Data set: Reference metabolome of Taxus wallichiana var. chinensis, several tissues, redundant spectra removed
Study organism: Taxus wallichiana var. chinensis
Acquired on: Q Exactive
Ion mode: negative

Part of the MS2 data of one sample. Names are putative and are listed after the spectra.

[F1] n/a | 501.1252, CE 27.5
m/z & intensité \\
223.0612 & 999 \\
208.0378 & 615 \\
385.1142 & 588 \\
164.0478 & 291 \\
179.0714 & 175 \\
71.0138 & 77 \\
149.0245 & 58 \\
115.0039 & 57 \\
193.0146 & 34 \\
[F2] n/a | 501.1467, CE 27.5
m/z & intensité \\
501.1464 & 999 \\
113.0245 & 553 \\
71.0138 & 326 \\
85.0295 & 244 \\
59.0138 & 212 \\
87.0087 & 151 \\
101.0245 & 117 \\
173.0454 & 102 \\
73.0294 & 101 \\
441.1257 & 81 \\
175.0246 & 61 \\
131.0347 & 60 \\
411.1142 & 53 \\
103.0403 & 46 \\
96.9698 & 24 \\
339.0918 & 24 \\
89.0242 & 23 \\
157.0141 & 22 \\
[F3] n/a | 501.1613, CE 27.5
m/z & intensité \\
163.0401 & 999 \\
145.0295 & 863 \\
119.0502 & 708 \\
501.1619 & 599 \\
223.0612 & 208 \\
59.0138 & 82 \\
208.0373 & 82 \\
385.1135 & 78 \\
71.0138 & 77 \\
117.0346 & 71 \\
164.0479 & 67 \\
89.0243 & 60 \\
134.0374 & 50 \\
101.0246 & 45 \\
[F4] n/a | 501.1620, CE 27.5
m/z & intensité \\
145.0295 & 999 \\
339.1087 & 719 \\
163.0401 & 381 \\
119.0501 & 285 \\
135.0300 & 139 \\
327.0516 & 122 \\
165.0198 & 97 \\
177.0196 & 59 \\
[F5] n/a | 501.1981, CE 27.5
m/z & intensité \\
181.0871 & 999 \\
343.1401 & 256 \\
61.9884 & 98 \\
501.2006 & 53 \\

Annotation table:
F1 (501.1252): Ion C21H25O14-, likely [M-H]- of C21H26O14; structure open.
Assigned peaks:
m/z 385.1142 C17H21O10-
m/z 223.0612 C11H11O5-
m/z 208.0378 C10H8O5-•
m/z 179.0714 C10H11O3-
m/z 164.0478 C9H8O3-•
m/z 149.0245 C8H5O3-
m/z 115.0039 C4H3O4-
m/z 71.0138 C3H3O2-
F2 (501.1467): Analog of 2,3,4,5-tetrahydroxy-6-oxohexanoic acid (O=CC(O)C(O)C(O)C(O)C(=O)O); mass difference +308.1107, +C12H20O9. (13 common, 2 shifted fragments) Formula C18H30O16, [M-H]-. The formula is firmer than the structure.
Assigned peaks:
m/z 501.1464 precursor
m/z 441.1257 C16H25O14- (loss of C2H4O2)
m/z 411.1142 C15H23O13- (loss of C3H6O3)
m/z 175.0246 C6H7O6-
m/z 157.0141 C6H5O5-
m/z 131.0347 C5H7O4-
m/z 113.0245 C5H5O3-
m/z 101.0245 C4H5O3-
m/z 89.0242 C3H5O3-
m/z 85.0295 C4H5O2-
m/z 73.0294 C3H5O2-
m/z 71.0138 C3H3O2-
m/z 59.0138 C2H3O2-
F3 (501.1613): Ion C22H29O13-, likely [M-H]- of C22H30O13; structure open.
Assigned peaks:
m/z 501.1619 precursor
m/z 385.1135 C17H21O10-
m/z 223.0612 C11H11O5-
m/z 163.0401 C9H7O3-
m/z 145.0295 C9H5O2-
m/z 119.0502 C8H7O-
m/z 117.0346 C8H5O-
m/z 101.0246 C4H5O3-
m/z 89.0243 C3H5O3-
m/z 71.0138 C3H3O2-
m/z 59.0138 C2H3O2-
F4 (501.1620): Ion C22H29O13-, likely [M-H]- of C22H30O13; structure open.
Assigned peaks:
m/z 339.1087 C16H19O8-
m/z 177.0196 C9H5O4-
m/z 165.0198 C8H5O4-
m/z 163.0401 C9H7O3-
m/z 145.0295 C9H5O2-
m/z 135.0300 C4H7O5-
m/z 119.0501 C8H7O-
F5 (501.1981): Composition C23H33O12-; not identified further.
Assigned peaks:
m/z 501.2006 precursor
m/z 343.1401 C16H23O8-
m/z 181.0871 C10H13O3-
